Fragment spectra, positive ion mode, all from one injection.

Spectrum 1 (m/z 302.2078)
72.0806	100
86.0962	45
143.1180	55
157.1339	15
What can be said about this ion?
Likely formula C14H27N3O4 ([M+H]+, ion C14H28N3O4+). RT = 3.3 min.
Chance of each structure for C14H27N3O4 [M+H]+: 17% Ala-Val-Ile, CCC(C)C(NC(=O)C(NC(=O)C(C)N)C(C)C)C(=O)O | 12% Ala-Val-Leu, CC(C)CC(NC(=O)C(NC(=O)C(C)N)C(C)C)C(=O)O | 71% none of these
Assigned peaks: 72.0806 C4H10N+ | 86.0962 C5H12N+ | 143.1180 C7H15N2O+ | 157.1339 C8H17N2O+

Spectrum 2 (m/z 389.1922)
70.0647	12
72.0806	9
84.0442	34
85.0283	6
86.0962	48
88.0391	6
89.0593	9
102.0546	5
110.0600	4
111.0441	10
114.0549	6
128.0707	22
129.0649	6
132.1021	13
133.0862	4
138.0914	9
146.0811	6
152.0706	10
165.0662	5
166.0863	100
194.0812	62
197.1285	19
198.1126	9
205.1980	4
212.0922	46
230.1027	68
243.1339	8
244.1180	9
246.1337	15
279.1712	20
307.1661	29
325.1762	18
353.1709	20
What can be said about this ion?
Likely formula C17H28N2O8 ([M+H]+, ion C17H29N2O8+). Likely class: Carboxylic acids and derivatives. RT = 3.2 min.
Assigned peaks: 70.0647 C4H8N+ | 72.0806 C4H10N+ | 84.0442 C4H6NO+ | 85.0283 C4H5O2+ | 86.0962 C5H12N+ | 88.0391 C3H6NO2+ | 89.0593 C4H9O2+ | 102.0546 C4H8NO2+ | 110.0600 C6H8NO+ | 111.0441 C6H7O2+ | 114.0549 C5H8NO2+ | 128.0707 C6H10NO2+ | 129.0649 C5H9N2O2+ | 132.1021 C6H14NO2+ | 133.0862 C6H13O3+ | 138.0914 C8H12NO+ | 146.0811 C6H12NO3+ | 152.0706 C8H10NO2+ | 165.0662 C8H9N2O2+ | 166.0863 C9H12NO2+ | 194.0812 C10H12NO3+ | 197.1285 C10H17N2O2+ | 198.1126 C10H16NO3+ | 212.0922 C10H14NO4+ | 230.1027 C10H16NO5+ | 243.1339 C11H19N2O4+ | 244.1180 C11H18NO5+ | 246.1337 C11H20NO5+ | 307.1661 C16H23N2O4+ | 325.1762 C16H25N2O5+ | 353.1709 C17H25N2O6+

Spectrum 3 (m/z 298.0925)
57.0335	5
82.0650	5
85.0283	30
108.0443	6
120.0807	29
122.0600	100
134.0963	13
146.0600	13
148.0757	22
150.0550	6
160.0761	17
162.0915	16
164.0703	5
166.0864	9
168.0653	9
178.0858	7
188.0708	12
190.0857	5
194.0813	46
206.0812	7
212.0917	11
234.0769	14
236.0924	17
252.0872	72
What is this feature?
Likely formula C13H15NO7 ([M+H]+, ion C13H16NO7+). RT = 3.3 min.
Assigned peaks: 57.0335 C3H5O+ | 82.0650 C5H8N+ | 85.0283 C4H5O2+ | 108.0443 C6H6NO+ | 120.0807 C8H10N+ | 122.0600 C7H8NO+ | 134.0963 C9H12N+ | 146.0600 C9H8NO+ | 148.0757 C9H10NO+ | 150.0550 C8H8NO2+ | 160.0761 C10H10NO+ | 162.0915 C10H12NO+ | 164.0703 C9H10NO2+ | 166.0864 C9H12NO2+ | 168.0653 C8H10NO3+ | 178.0858 C10H12NO2+ | 188.0708 C11H10NO2+ | 190.0857 C11H12NO2+ | 194.0813 C10H12NO3+ | 206.0812 C11H12NO3+ | 212.0917 C10H14NO4+ | 236.0924 C12H14NO4+ | 252.0872 C12H14NO5+

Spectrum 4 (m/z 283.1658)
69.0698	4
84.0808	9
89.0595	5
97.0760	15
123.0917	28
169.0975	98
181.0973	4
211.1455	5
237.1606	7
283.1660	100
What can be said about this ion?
The ion is C14H23N2O4+. Likely class: Carboxylic acids and derivatives. RT = 3.5 min.
Assigned peaks: 69.0698 C5H9+ | 84.0808 C5H10N+ | 97.0760 C5H9N2+ | 123.0917 C7H11N2+ | 169.0975 C8H13N2O2+ | 181.0973 C9H13N2O2+ | 283.1660 precursor

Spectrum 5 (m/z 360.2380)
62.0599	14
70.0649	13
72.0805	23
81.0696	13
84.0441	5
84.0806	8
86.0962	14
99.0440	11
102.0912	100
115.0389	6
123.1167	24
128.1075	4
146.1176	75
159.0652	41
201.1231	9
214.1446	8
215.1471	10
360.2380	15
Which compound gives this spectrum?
Likely formula C18H33NO6 ([M+H]+, ion C18H34NO6+). RT = 3.4 min.
Chance of each structure for C18H33NO6 [M+H]+: 4% COC(=O)CCC(=O)OC1CC(C)(C)N(OCC(C)(C)O)C(C)(C)C1 | 3% CC(C)(O)CON1C(C)(C)CC(OC(=O)CCCC(=O)O)CC1(C)C | 3% CC1(C)CC(O)CC(C)(C)N1CCOCCOC(=O)CCCC(=O)O (in silico) | 90% none of these
Assigned peaks: 62.0599 C2H8NO+ | 70.0649 C4H8N+ | 72.0805 C4H10N+ | 81.0696 C6H9+ | 84.0441 C4H6NO+ | 84.0806 C5H10N+ | 86.0962 C5H12N+ | 99.0440 C5H7O2+ | 102.0912 C5H12NO+ | 115.0389 C5H7O3+ | 123.1167 C9H15+ | 128.1075 C7H14NO+ | 146.1176 C7H16NO2+ | 159.0652 C7H11O4+ | 360.2380 precursor

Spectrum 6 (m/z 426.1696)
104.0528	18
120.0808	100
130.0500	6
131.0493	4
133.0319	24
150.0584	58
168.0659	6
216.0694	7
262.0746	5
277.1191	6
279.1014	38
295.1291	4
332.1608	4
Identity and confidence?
Likely formula C19H27N3O6S ([M+H]+, ion C19H28N3O6S+). Likely class: Carboxylic acids and derivatives. RT = 3.3 min.
Chance of each structure for C19H27N3O6S [M+H]+: 22% CSCCC(NC(=O)CCC(NC(=O)C(N)Cc1ccccc1)C(=O)O)C(=O)O (in silico) | 4% Phe-Glu-Met, CSCCC(NC(=O)C(CCC(=O)O)NC(=O)C(N)Cc1ccccc1)C(=O)O | 74% none of these
Assigned peaks: 104.0528 C4H10NS+ | 120.0808 C8H10N+ | 130.0500 C5H8NO3+ | 131.0493 C9H7O+ | 133.0319 C5H9O2S+ | 150.0584 C5H12NO2S+ | 168.0659 C8H10NO3+ | 216.0694 C9H14NO3S+ | 262.0746 C10H16NO5S+ | 295.1291 C14H19N2O5+ | 332.1608 C17H22N3O4+

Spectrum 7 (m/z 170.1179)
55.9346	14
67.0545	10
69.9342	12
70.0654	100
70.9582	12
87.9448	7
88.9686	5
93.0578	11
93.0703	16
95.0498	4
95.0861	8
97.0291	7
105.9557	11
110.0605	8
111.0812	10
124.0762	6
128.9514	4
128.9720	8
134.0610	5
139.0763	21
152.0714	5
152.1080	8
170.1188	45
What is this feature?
The ion is C9H16NO2+. RT = 3.3 min.
Assigned peaks: 67.0545 C5H7+ | 70.0654 C4H8N+ | 93.0578 C6H7N+• | 93.0703 C7H9+ | 95.0498 C6H7O+ | 95.0861 C7H11+ | 97.0291 C5H5O2+ | 110.0605 C6H8NO+ | 111.0812 C7H11O+ | 124.0762 C7H10NO+ | 170.1188 precursor

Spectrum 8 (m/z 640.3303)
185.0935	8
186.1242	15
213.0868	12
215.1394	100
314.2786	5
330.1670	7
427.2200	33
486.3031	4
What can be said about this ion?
Likely formula C28H45N7O10 ([M+H]+, ion C28H46N7O10+). Likely class: Peptidomimetics. RT = 3.4 min.
Chance of each structure for C28H45N7O10 [M+H]+: 14% CC(C)C(NC(=O)C1CCCN1C(=O)C(CC(=O)O)NC(=O)C1CCCN1C(=O)C(NC(=O)C(N)CC(N)=O)C(C)C)C(=O)O (in silico) | 86% none of these
Assigned peaks: 186.1242 C8H16N3O2+ | 213.0868 C9H13N2O4+ | 215.1394 C10H19N2O3+ | 330.1670 C15H20N7O2+

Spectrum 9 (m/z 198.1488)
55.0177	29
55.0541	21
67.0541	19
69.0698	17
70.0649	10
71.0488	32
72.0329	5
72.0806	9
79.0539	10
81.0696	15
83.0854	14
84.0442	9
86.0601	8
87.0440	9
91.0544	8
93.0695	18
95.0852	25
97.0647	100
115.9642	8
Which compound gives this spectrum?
The ion is C11H20NO2+. RT = 3.4 min.
Assigned peaks: 55.0177 C3H3O+ | 55.0541 C4H7+ | 67.0541 C5H7+ | 69.0698 C5H9+ | 70.0649 C4H8N+ | 71.0488 C4H7O+ | 72.0806 C4H10N+ | 79.0539 C6H7+ | 81.0696 C6H9+ | 83.0854 C6H11+ | 84.0442 C4H6NO+ | 86.0601 C4H8NO+ | 87.0440 C4H7O2+ | 91.0544 C7H7+ | 93.0695 C7H9+ | 95.0852 C7H11+ | 97.0647 C6H9O+

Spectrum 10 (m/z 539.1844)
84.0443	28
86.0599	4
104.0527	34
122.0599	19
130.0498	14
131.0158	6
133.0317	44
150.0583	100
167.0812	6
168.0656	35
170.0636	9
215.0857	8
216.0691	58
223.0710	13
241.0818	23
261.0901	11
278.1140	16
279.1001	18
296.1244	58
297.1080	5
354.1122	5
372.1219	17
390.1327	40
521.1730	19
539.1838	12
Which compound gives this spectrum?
Likely formula C20H34N4O9S2 ([M+H]+, ion C20H35N4O9S2+). Likely class: Carboxylic acids and derivatives. RT = 3.4 min.
Chance of each structure for C20H34N4O9S2 [M+H]+: 20% CSCCC(NC(=O)CCC(N)C(=O)NC(CCC(=O)NC(CCSC)C(=O)O)C(=O)O)C(=O)O (in silico) | 80% none of these
Assigned peaks: 84.0443 C4H6NO+ | 86.0599 C4H8NO+ | 104.0527 C4H10NS+ | 122.0599 C7H8NO+ | 130.0498 C5H8NO3+ | 131.0158 C5H7O2S+ | 133.0317 C5H9O2S+ | 150.0583 C5H12NO2S+ | 167.0812 C8H11N2O2+ | 168.0656 C8H10NO3+ | 170.0636 C8H12NOS+ | 215.0857 C17H11+ | 216.0691 C9H14NO3S+ | 223.0710 C10H11N2O4+ | 278.1140 C13H16N3O4+ | 279.1001 C10H19N2O5S+ | 354.1122 C15H20N3O5S+ | 372.1219 C15H22N3O6S+ | 390.1327 C15H24N3O7S+ | 521.1730 C20H33N4O8S2+ | 539.1838 precursor

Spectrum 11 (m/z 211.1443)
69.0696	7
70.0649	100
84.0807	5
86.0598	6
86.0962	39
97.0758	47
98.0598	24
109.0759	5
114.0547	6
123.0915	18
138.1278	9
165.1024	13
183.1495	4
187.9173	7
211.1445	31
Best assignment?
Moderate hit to Cyclo(proline-leucine), CC(C)CC1NC(=O)C2CCCN2C1=O; C11H18N2O2 as [M+H]+. The formula is firmer than the structure. Belongs to Organic acids and derivatives > Carboxylic acids and derivatives. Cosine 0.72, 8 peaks. RT = 3.3 min.
Assigned peaks: 70.0649 C4H8N+ | 86.0962 C5H12N+ | 98.0598 C5H8NO+ | 138.1278 C9H16N+ | 183.1495 C10H19N2O+ | 211.1445 precursor

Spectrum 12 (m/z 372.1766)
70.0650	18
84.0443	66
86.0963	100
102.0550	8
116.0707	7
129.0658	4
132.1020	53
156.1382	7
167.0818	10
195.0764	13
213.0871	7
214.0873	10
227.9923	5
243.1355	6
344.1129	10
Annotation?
The ion is C16H26N3O7+. Likely class: Carboxylic acids and derivatives. RT = 3.5 min.
Chance of each structure for C16H27N3O8 [M+H-H2O]+: 10% Glu-Glu-Leu, CC(C)CC(NC(=O)C(CCC(=O)O)NC(=O)C(N)CCC(=O)O)C(=O)O | 4% Glu-Glu-Ile, CCC(C)C(NC(=O)C(CCC(=O)O)NC(=O)C(N)CCC(=O)O)C(=O)O | 86% none of these
Assigned peaks: 70.0650 C4H8N+ | 84.0443 C4H6NO+ | 86.0963 C5H12N+ | 102.0550 C4H8NO2+ | 116.0707 C5H10NO2+ | 129.0658 C5H9N2O2+ | 132.1020 C6H14NO2+ | 156.1382 C9H18NO+ | 167.0818 C8H11N2O2+ | 195.0764 C9H11N2O3+ | 213.0871 C9H13N2O4+

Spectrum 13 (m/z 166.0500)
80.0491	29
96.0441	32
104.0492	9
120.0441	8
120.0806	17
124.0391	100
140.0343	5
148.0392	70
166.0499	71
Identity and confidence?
Likely formula C8H7NO3 ([M+H]+, ion C8H8NO3+). Likely class: Pyridines and derivatives. RT = 3.4 min.
Assigned peaks: 80.0491 C5H6N+ | 96.0441 C5H6NO+ | 104.0492 C7H6N+ | 120.0441 C7H6NO+ | 124.0391 C6H6NO2+ | 140.0343 C6H6NO3+ | 148.0392 C8H6NO2+ | 166.0499 precursor

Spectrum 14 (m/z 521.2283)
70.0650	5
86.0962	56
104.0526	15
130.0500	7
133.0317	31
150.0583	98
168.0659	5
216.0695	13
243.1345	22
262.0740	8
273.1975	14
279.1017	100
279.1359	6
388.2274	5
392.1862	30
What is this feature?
Likely formula C21H36N4O9S ([M+H]+, ion C21H37N4O9S+). Likely class: Carboxylic acids and derivatives. RT = 3.6 min.
Assigned peaks: 70.0650 C4H8N+ | 86.0962 C5H12N+ | 104.0526 C4H10NS+ | 130.0500 C5H8NO3+ | 133.0317 C5H9O2S+ | 150.0583 C5H12NO2S+ | 168.0659 C8H10NO3+ | 243.1345 C11H19N2O4+ | 262.0740 C10H16NO5S+

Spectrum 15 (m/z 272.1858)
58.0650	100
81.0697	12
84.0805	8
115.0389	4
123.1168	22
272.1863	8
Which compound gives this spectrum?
The ion is C14H26NO4+. Likely class: Fatty Acyls. RT = 3.3 min.
Assigned peaks: 58.0650 C3H8N+ | 81.0697 C6H9+ | 84.0805 C5H10N+ | 115.0389 C5H7O3+ | 123.1168 C9H15+ | 272.1863 precursor

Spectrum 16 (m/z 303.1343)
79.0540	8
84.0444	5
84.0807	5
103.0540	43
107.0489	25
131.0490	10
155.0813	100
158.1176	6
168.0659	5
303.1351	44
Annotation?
Likely formula C16H18N2O4 ([M+H]+, ion C16H19N2O4+). RT = 3.4 min.
Assigned peaks: 79.0540 C6H7+ | 84.0444 C4H6NO+ | 84.0807 C5H10N+ | 103.0540 C8H7+ | 107.0489 C7H7O+ | 131.0490 C9H7O+ | 155.0813 C7H11N2O2+ | 168.0659 C8H10NO3+ | 303.1351 precursor

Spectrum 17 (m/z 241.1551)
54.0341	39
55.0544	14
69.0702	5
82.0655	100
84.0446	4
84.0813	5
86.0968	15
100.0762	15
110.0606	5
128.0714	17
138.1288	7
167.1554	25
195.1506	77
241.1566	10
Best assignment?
Likely formula C12H20N2O3 ([M+H]+, ion C12H21N2O3+). Likely class: Carboxylic acids and derivatives. RT = 3.5 min.
Chance of each structure for C12H20N2O3 [M+H]+: 15% CCC(C)C(NC(=O)C1=NCCCC1)C(=O)O (in silico) | 3% CC(C)CC(NC(=O)C1=NCCCC1)C(=O)O (in silico) | 3% CCC(C)C(NC(=O)C(C)=C1CNC1)C(=O)O | 79% none of these
Assigned peaks: 54.0341 C3H4N+ | 55.0544 C4H7+ | 69.0702 C5H9+ | 82.0655 C5H8N+ | 84.0446 C4H6NO+ | 84.0813 C5H10N+ | 86.0968 C5H12N+ | 100.0762 C5H10NO+ | 110.0606 C6H8NO+ | 128.0714 C6H10NO2+ | 241.1566 precursor

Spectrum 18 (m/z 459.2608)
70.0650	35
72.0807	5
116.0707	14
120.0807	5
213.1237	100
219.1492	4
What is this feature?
The ion is C24H35N4O5+. Likely class: Polypeptides. RT = 3.5 min.
Assigned peaks: 70.0650 C4H8N+ | 72.0807 C4H10N+ | 116.0707 C5H10NO2+ | 120.0807 C8H10N+ | 213.1237 C10H17N2O3+ | 219.1492 C13H19N2O+

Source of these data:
Species: Amycolatopsis japonicum
MS platform: Orbitrap ID-X
Preparation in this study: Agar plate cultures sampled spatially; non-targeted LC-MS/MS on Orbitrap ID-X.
Setting: agar plate
Title: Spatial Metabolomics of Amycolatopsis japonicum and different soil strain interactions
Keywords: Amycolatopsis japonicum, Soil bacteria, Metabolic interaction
